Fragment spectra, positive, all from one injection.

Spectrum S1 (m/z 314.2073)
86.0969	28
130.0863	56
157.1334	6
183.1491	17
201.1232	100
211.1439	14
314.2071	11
Likely formula C15H27N3O4 ([M+H]+, ion C15H28N3O4+). Confidence 0.97. Observed at 3.2 min.
Annotated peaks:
86.0969 C5H12N+
130.0863 C6H12NO2+
157.1334 C8H17N2O+
183.1491 C10H19N2O+
201.1232 C9H17N2O3+
211.1439 C11H19N2O2+
314.2071 precursor

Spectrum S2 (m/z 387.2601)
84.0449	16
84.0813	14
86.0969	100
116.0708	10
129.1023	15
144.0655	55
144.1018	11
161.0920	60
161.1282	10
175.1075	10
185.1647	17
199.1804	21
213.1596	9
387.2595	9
Likely formula C18H34N4O5 ([M+H]+, ion C18H35N4O5+). Confidence 0.96. Observed at 3.2 min.
Annotated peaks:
84.0449 C4H6NO+
84.0813 C5H10N+
86.0969 C5H12N+
116.0708 C5H10NO2+
144.0655 C6H10NO3+
144.1018 C7H14NO2+
161.0920 C6H13N2O3+
161.1282 C7H17N2O2+
175.1075 C7H15N2O3+
185.1647 C10H21N2O+
199.1804 C11H23N2O+
213.1596 C11H21N2O2+
387.2595 precursor

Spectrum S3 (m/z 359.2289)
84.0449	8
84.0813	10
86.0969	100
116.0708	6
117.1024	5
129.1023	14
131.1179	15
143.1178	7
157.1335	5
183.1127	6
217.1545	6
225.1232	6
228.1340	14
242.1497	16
Likely formula C16H30N4O5 ([M+H]+, ion C16H31N4O5+). Likely class: Carboxylic acids and derivatives. Confidence 0.94. Observed at 3.2 min.
Annotated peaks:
84.0449 C4H6NO+
84.0813 C5H10N+
86.0969 C5H12N+
116.0708 C5H10NO2+
117.1024 C5H13N2O+
131.1179 C6H15N2O+
157.1335 C8H17N2O+
183.1127 C9H15N2O2+
217.1545 C10H21N2O3+
225.1232 C11H17N2O3+
228.1340 C10H18N3O3+
242.1497 C11H20N3O3+
Possible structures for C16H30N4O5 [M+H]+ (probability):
Ile-Gln-Val, CCC(C)C(N)C(=O)NC(CCC(N)=O)C(=O)NC(C(=O)O)C(C)C: 18%
Leu-Gln-Val, CC(C)CC(N)C(=O)NC(CCC(N)=O)C(=O)NC(C(=O)O)C(C)C: 11%
other: 71%

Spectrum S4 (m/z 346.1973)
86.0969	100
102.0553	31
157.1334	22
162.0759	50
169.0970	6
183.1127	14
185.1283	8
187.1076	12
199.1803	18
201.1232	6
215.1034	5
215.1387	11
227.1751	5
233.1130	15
Likely formula C15H27N3O6 ([M+H]+, ion C15H28N3O6+). Confidence 0.95. Observed at 3.2 min.
Annotated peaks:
86.0969 C5H12N+
102.0553 C4H8NO2+
157.1334 C8H17N2O+
162.0759 C6H12NO4+
169.0970 C8H13N2O2+
183.1127 C9H15N2O2+
185.1283 C9H17N2O2+
187.1076 C8H15N2O3+
199.1803 C11H23N2O+
201.1232 C9H17N2O3+
215.1034 C9H15N2O4+
215.1387 C10H19N2O3+
227.1751 C12H23N2O2+
233.1130 C9H17N2O5+

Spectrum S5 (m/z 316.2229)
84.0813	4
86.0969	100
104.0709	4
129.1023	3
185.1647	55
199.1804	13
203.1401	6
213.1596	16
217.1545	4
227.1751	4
Likely formula C15H29N3O4 ([M+H]+, ion C15H30N3O4+). Confidence 0.99. Observed at 3.2 min.
Annotated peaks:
84.0813 C5H10N+
86.0969 C5H12N+
185.1647 C10H21N2O+
199.1804 C11H23N2O+
213.1596 C11H21N2O2+

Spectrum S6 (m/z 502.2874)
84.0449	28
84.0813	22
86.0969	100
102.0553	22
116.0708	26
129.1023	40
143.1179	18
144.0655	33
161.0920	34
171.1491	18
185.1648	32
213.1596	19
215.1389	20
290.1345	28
The ion is C22H40N5O8+. Another ion of the same compound would help confirm this. Confidence 0.94. Observed at 3.2 min.
Annotated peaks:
84.0449 C4H6NO+
84.0813 C5H10N+
86.0969 C5H12N+
102.0553 C4H8NO2+
116.0708 C5H10NO2+
144.0655 C6H10NO3+
161.0920 C6H13N2O3+
171.1491 C9H19N2O+
185.1648 C10H21N2O+
213.1596 C11H21N2O2+
215.1389 C10H19N2O3+
290.1345 C11H20N3O6+

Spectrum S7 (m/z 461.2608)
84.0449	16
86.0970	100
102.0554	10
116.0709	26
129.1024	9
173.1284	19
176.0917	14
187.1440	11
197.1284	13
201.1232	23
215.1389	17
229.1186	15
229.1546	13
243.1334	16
Likely formula C20H36N4O8 ([M+H]+, ion C20H37N4O8+). Confidence 0.94. Observed at 3.2 min.
Annotated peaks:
84.0449 C4H6NO+
86.0970 C5H12N+
102.0554 C4H8NO2+
116.0709 C5H10NO2+
173.1284 C8H17N2O2+
176.0917 C7H14NO4+
187.1440 C9H19N2O2+
197.1284 C10H17N2O2+
201.1232 C9H17N2O3+
215.1389 C10H19N2O3+
229.1186 C10H17N2O4+
229.1546 C11H21N2O3+
243.1334 C11H19N2O4+

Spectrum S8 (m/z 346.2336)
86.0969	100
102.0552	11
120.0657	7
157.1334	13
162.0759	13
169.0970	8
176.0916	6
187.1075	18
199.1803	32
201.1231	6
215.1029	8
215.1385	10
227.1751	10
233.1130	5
Likely formula C16H31N3O5 ([M+H]+, ion C16H32N3O5+). Confidence 0.95. Observed at 3.2 min.
Annotated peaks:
86.0969 C5H12N+
102.0552 C4H8NO2+
157.1334 C8H17N2O+
162.0759 C6H12NO4+
169.0970 C8H13N2O2+
176.0916 C7H14NO4+
187.1075 C8H15N2O3+
199.1803 C11H23N2O+
201.1231 C9H17N2O3+
215.1029 C9H15N2O4+
215.1385 C10H19N2O3+
227.1751 C12H23N2O2+
233.1130 C9H17N2O5+

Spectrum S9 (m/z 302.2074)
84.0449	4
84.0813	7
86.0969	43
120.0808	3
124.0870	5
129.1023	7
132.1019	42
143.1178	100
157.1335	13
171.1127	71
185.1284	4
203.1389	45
Likely formula C14H27N3O4 ([M+H]+, ion C14H28N3O4+). Confidence 0.98. Observed at 3.2 min.
Annotated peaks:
84.0449 C4H6NO+
84.0813 C5H10N+
86.0969 C5H12N+
124.0870 C6H10N3+
132.1019 C6H14NO2+
157.1335 C8H17N2O+
171.1127 C8H15N2O2+
203.1389 C9H19N2O3+
Possible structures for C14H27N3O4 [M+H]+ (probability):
Ala-Val-Leu, CC(C)CC(NC(=O)C(NC(=O)C(C)N)C(C)C)C(=O)O: 9%
Ala-Val-Ile, CCC(C)C(NC(=O)C(NC(=O)C(C)N)C(C)C)C(=O)O: 6%
other: 85%

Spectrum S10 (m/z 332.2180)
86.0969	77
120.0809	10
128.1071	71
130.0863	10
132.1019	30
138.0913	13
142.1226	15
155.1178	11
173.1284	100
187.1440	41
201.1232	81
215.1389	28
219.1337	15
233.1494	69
Likely formula C15H29N3O5 ([M+H]+, ion C15H30N3O5+). Likely class: Polypeptides. Confidence 0.99. Observed at 3.2 min.
Annotated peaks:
86.0969 C5H12N+
128.1071 C7H14NO+
130.0863 C6H12NO2+
132.1019 C6H14NO2+
138.0913 C8H12NO+
142.1226 C8H16NO+
155.1178 C8H15N2O+
173.1284 C8H17N2O2+
187.1440 C9H19N2O2+
201.1232 C9H17N2O3+
215.1389 C10H19N2O3+
219.1337 C9H19N2O4+
233.1494 C10H21N2O4+
Possible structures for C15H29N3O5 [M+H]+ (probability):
Val-Thr-Ile, CCC(C)C(NC(=O)C(NC(=O)C(N)C(C)C)C(C)O)C(=O)O: 8%
Val-Thr-Leu, CC(C)CC(NC(=O)C(NC(=O)C(N)C(C)C)C(C)O)C(=O)O: 6%
other: 86%

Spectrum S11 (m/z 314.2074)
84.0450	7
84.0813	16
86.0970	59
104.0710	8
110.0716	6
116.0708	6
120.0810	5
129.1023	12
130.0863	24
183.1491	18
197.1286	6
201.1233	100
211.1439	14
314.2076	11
Likely formula C15H27N3O4 ([M+H]+, ion C15H28N3O4+). Confidence 0.95. Observed at 3.3 min.
Annotated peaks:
84.0450 C4H6NO+
84.0813 C5H10N+
86.0970 C5H12N+
104.0710 C4H10NO2+
110.0716 C5H8N3+
116.0708 C5H10NO2+
130.0863 C6H12NO2+
183.1491 C10H19N2O+
197.1286 C10H17N2O2+
201.1233 C9H17N2O3+
211.1439 C11H19N2O2+
314.2076 precursor

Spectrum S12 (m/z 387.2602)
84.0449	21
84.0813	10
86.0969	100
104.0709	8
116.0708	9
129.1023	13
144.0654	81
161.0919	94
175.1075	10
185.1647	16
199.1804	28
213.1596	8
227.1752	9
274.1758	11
Likely formula C18H34N4O5 ([M+H]+, ion C18H35N4O5+). Confidence 0.99. Observed at 3.3 min.
Annotated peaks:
84.0449 C4H6NO+
84.0813 C5H10N+
86.0969 C5H12N+
104.0709 C4H10NO2+
116.0708 C5H10NO2+
144.0654 C6H10NO3+
161.0919 C6H13N2O3+
175.1075 C7H15N2O3+
185.1647 C10H21N2O+
199.1804 C11H23N2O+
213.1596 C11H21N2O2+
227.1752 C12H23N2O2+
274.1758 C12H24N3O4+

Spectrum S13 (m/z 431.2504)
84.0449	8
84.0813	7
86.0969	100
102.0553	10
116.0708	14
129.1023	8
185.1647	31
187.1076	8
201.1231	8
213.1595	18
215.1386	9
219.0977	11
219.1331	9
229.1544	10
Likely formula C19H34N4O7 ([M+H]+, ion C19H35N4O7+). Confidence 0.93. Observed at 3.3 min.
Annotated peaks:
84.0449 C4H6NO+
84.0813 C5H10N+
86.0969 C5H12N+
102.0553 C4H8NO2+
116.0708 C5H10NO2+
185.1647 C10H21N2O+
187.1076 C8H15N2O3+
201.1231 C9H17N2O3+
213.1595 C11H21N2O2+
215.1386 C10H19N2O3+
219.0977 C8H15N2O5+
219.1331 C9H19N2O4+
229.1544 C11H21N2O3+

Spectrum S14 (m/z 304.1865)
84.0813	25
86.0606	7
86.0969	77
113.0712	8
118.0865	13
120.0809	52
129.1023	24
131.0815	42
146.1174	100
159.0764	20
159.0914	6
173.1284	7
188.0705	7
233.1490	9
Likely formula C13H25N3O5 ([M+H]+, ion C13H26N3O5+). Confidence 0.95. Observed at 3.3 min.
Annotated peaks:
84.0813 C5H10N+
86.0606 C4H8NO+
86.0969 C5H12N+
113.0712 C5H9N2O+
118.0865 C5H12NO2+
131.0815 C5H11N2O2+
146.1174 C7H16NO2+
159.0764 C6H11N2O3+
159.0914 C10H11N2+
173.1284 C8H17N2O2+
233.1490 C10H21N2O4+

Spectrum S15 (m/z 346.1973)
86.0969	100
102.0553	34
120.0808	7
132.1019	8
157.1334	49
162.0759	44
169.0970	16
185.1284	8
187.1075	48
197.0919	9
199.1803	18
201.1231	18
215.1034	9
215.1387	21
Likely formula C15H27N3O6 ([M+H]+, ion C15H28N3O6+). Confidence 0.94. Observed at 3.3 min.
Annotated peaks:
86.0969 C5H12N+
102.0553 C4H8NO2+
132.1019 C6H14NO2+
157.1334 C8H17N2O+
162.0759 C6H12NO4+
169.0970 C8H13N2O2+
185.1284 C9H17N2O2+
187.1075 C8H15N2O3+
197.0919 C9H13N2O3+
199.1803 C11H23N2O+
201.1231 C9H17N2O3+
215.1034 C9H15N2O4+
215.1387 C10H19N2O3+

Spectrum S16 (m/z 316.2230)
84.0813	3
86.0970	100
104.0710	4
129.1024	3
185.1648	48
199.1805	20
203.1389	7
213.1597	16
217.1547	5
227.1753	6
Likely formula C15H29N3O4 ([M+H]+, ion C15H30N3O4+). Confidence 0.99. Observed at 3.3 min.
Annotated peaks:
86.0970 C5H12N+
185.1648 C10H21N2O+
199.1805 C11H23N2O+
203.1389 C9H19N2O3+
213.1597 C11H21N2O2+
217.1547 C10H21N2O3+
227.1753 C12H23N2O2+

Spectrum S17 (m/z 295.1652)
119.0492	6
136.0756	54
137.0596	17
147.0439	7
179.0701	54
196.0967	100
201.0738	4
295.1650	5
Likely formula C15H22N2O4 ([M+H]+, ion C15H23N2O4+). Confidence 0.98. Observed at 3.3 min.
Annotated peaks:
119.0492 C8H7O+
136.0756 C8H10NO+
137.0596 C8H9O2+
147.0439 C9H7O2+
179.0701 C10H11O3+
196.0967 C10H14NO3+
295.1650 precursor
Possible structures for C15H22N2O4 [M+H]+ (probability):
COC(=O)C(Cc1ccc(O)cc1)NC(=O)C(N)C(C)C: 18%
other: 82%

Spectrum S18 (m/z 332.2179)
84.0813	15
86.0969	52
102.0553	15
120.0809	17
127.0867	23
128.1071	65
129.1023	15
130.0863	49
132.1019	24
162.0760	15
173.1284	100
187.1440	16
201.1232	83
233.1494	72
Likely formula C15H29N3O5 ([M+H]+, ion C15H30N3O5+). Confidence 0.97. Observed at 3.3 min.
Annotated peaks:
84.0813 C5H10N+
86.0969 C5H12N+
102.0553 C4H8NO2+
127.0867 C6H11N2O+
128.1071 C7H14NO+
130.0863 C6H12NO2+
132.1019 C6H14NO2+
162.0760 C6H12NO4+
173.1284 C8H17N2O2+
187.1440 C9H19N2O2+
201.1232 C9H17N2O3+
233.1494 C10H21N2O4+
Possible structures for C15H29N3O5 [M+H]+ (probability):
Val-Thr-Ile, CCC(C)C(NC(=O)C(NC(=O)C(N)C(C)C)C(C)O)C(=O)O: 8%
Val-Thr-Leu, CC(C)CC(NC(=O)C(NC(=O)C(N)C(C)C)C(C)O)C(=O)O: 6%
other: 86%

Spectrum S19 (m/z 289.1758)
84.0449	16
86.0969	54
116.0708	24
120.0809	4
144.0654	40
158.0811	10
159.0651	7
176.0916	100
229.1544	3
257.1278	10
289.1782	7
Likely formula C13H24N2O5 ([M+H]+, ion C13H25N2O5+). Likely class: Carboxylic acids and derivatives. Confidence 1.00. Observed at 3.3 min.
Annotated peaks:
84.0449 C4H6NO+
86.0969 C5H12N+
116.0708 C5H10NO2+
144.0654 C6H10NO3+
158.0811 C7H12NO3+
159.0651 C7H11O4+
176.0916 C7H14NO4+
289.1782 precursor

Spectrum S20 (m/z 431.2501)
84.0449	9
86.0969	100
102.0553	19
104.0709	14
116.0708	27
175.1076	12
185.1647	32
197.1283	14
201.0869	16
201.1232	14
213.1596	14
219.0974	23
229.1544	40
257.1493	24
Likely formula C19H34N4O7 ([M+H]+, ion C19H35N4O7+). Confidence 0.92. Observed at 3.4 min.
Annotated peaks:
84.0449 C4H6NO+
86.0969 C5H12N+
102.0553 C4H8NO2+
104.0709 C4H10NO2+
116.0708 C5H10NO2+
175.1076 C7H15N2O3+
185.1647 C10H21N2O+
197.1283 C10H17N2O2+
201.0869 C8H13N2O4+
201.1232 C9H17N2O3+
213.1596 C11H21N2O2+
219.0974 C8H15N2O5+
229.1544 C11H21N2O3+
257.1493 C12H21N2O4+

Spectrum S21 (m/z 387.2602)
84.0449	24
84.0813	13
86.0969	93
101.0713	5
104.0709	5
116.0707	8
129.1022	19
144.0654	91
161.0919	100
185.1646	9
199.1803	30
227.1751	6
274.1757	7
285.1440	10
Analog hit: isoleucylisoleucyllysine | CCC(C)C(N)C(=O)NC(C(=O)NC(CCCCN)C(=O)O)C(C)CC | [M+H]+ | delta +13.9793 | +O -H2. That gives C18H34N4O5 ([M+H]+). Reads as CH2 oxidized to a carbonyl. The link is tentative. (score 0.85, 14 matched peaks). Observed at 3.4 min.
Annotated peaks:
84.0449 C4H6NO+
84.0813 C5H10N+
86.0969 C5H12N+
116.0707 C5H10NO2+
144.0654 C6H10NO3+
161.0919 C6H13N2O3+
199.1803 C11H23N2O+
227.1751 C12H23N2O2+
274.1757 C12H24N3O4+

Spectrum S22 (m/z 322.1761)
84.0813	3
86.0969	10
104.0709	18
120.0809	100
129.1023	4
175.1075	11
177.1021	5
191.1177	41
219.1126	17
Likely formula C16H23N3O4 ([M+H]+, ion C16H24N3O4+). Confidence 0.99. Observed at 3.4 min.
Annotated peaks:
86.0969 C5H12N+
104.0709 C4H10NO2+
175.1075 C7H15N2O3+
177.1021 C10H13N2O+
191.1177 C11H15N2O+
219.1126 C12H15N2O2+

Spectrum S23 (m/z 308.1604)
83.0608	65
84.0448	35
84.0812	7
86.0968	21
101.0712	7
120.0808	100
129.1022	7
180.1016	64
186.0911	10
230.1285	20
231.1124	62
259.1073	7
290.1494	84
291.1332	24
Likely formula C15H21N3O4 ([M+H]+, ion C15H22N3O4+). Confidence 0.99. Observed at 3.4 min.
Annotated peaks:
83.0608 C4H7N2+
84.0448 C4H6NO+
84.0812 C5H10N+
86.0968 C5H12N+
101.0712 C4H9N2O+
180.1016 C10H14NO2+
186.0911 C12H12NO+
230.1285 C13H16N3O+
231.1124 C13H15N2O2+
259.1073 C14H15N2O3+
290.1494 C15H20N3O3+
291.1332 C15H19N2O4+
Possible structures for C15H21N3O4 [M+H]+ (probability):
COC(=O)C(Cc1ccccc1)NC(=O)C(N)CCC(N)=O (in silico): 21%
other: 79%

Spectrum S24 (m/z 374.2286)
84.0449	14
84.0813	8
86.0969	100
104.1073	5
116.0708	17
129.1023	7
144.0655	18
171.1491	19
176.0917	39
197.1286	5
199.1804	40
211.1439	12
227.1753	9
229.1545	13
Likely formula C17H31N3O6 ([M+H]+, ion C17H32N3O6+). Confidence 0.99. Observed at 3.4 min.
Annotated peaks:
84.0449 C4H6NO+
84.0813 C5H10N+
86.0969 C5H12N+
104.1073 C5H14NO+
116.0708 C5H10NO2+
144.0655 C6H10NO3+
171.1491 C9H19N2O+
176.0917 C7H14NO4+
197.1286 C10H17N2O2+
199.1804 C11H23N2O+
211.1439 C11H19N2O2+
227.1753 C12H23N2O2+
229.1545 C11H21N2O3+

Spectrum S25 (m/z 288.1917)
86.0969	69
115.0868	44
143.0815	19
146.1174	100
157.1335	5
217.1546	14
Likely formula C13H25N3O4 ([M+H]+, ion C13H26N3O4+). Confidence 1.00. Observed at 3.4 min.
Annotated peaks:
86.0969 C5H12N+
115.0868 C5H11N2O+
143.0815 C6H11N2O2+
146.1174 C7H16NO2+
157.1335 C8H17N2O+
217.1546 C10H21N2O3+
Possible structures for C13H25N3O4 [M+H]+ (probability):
COC(=O)C(CC(C)C)NC(=O)C(C)NC(=O)C(C)N (in silico): 12%
CCC(C)C(NC(=O)C(C)NC(=O)C(C)N)C(=O)OC (in silico): 4%
other: 84%

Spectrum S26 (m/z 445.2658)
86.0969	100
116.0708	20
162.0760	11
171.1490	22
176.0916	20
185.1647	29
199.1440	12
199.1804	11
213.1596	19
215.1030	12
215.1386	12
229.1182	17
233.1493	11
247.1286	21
Likely formula C20H36N4O7 ([M+H]+, ion C20H37N4O7+). Confidence 0.91. Observed at 3.4 min.
Annotated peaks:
86.0969 C5H12N+
116.0708 C5H10NO2+
162.0760 C6H12NO4+
171.1490 C9H19N2O+
176.0916 C7H14NO4+
185.1647 C10H21N2O+
199.1440 C10H19N2O2+
199.1804 C11H23N2O+
213.1596 C11H21N2O2+
215.1030 C9H15N2O4+
215.1386 C10H19N2O3+
229.1182 C10H17N2O4+
233.1493 C10H21N2O4+
247.1286 C10H19N2O5+

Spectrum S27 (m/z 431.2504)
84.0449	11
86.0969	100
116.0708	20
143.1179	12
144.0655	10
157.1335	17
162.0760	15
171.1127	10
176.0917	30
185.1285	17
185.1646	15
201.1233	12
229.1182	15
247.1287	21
Likely formula C19H34N4O7 ([M+H]+, ion C19H35N4O7+). Confidence 0.91. Observed at 3.5 min.
Annotated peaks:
84.0449 C4H6NO+
86.0969 C5H12N+
116.0708 C5H10NO2+
144.0655 C6H10NO3+
157.1335 C8H17N2O+
162.0760 C6H12NO4+
171.1127 C8H15N2O2+
176.0917 C7H14NO4+
185.1285 C9H17N2O2+
185.1646 C10H21N2O+
201.1233 C9H17N2O3+
229.1182 C10H17N2O4+
247.1287 C10H19N2O5+

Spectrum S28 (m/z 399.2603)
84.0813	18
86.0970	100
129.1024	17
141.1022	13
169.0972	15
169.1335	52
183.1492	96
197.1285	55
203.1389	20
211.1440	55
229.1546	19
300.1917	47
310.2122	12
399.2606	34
Likely formula C19H34N4O5 ([M+H]+, ion C19H35N4O5+). Confidence 0.97. Observed at 3.5 min.
Annotated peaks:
84.0813 C5H10N+
86.0970 C5H12N+
141.1022 C7H13N2O+
169.0972 C8H13N2O2+
169.1335 C9H17N2O+
183.1492 C10H19N2O+
197.1285 C10H17N2O2+
203.1389 C9H19N2O3+
211.1440 C11H19N2O2+
229.1546 C11H21N2O3+
300.1917 C14H26N3O4+
310.2122 C16H28N3O3+
399.2606 precursor
Possible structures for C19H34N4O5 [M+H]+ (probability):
CCC(C)C(NC(=O)C1CCCN1C(=O)C(N)C(C)C)C(=O)NC(C)C(=O)O (in silico): 6%
CC(C)CC(NC(=O)C1CCCN1C(=O)C(N)C(C)C)C(=O)NC(C)C(=O)O (in silico): 6%
other: 88%

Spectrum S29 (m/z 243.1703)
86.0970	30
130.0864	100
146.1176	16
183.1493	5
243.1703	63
Likely formula C12H22N2O3 ([M+H]+, ion C12H23N2O3+). Confidence 0.93. Observed at 3.5 min.
Annotated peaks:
86.0970 C5H12N+
130.0864 C6H12NO2+
146.1176 C7H16NO2+
183.1493 C10H19N2O+
243.1703 precursor

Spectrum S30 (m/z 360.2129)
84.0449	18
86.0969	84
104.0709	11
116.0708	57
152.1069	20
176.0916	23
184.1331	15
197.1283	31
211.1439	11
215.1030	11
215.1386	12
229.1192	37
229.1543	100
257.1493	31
Likely formula C16H29N3O6 ([M+H]+, ion C16H30N3O6+). Confidence 0.93. Observed at 3.5 min.
Annotated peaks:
84.0449 C4H6NO+
86.0969 C5H12N+
104.0709 C4H10NO2+
116.0708 C5H10NO2+
152.1069 C9H14NO+
176.0916 C7H14NO4+
184.1331 C10H18NO2+
197.1283 C10H17N2O2+
211.1439 C11H19N2O2+
215.1030 C9H15N2O4+
215.1386 C10H19N2O3+
229.1543 C11H21N2O3+
257.1493 C12H21N2O4+

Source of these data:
Source given for the study: environmental samples
MS platform: Q Exactive
Run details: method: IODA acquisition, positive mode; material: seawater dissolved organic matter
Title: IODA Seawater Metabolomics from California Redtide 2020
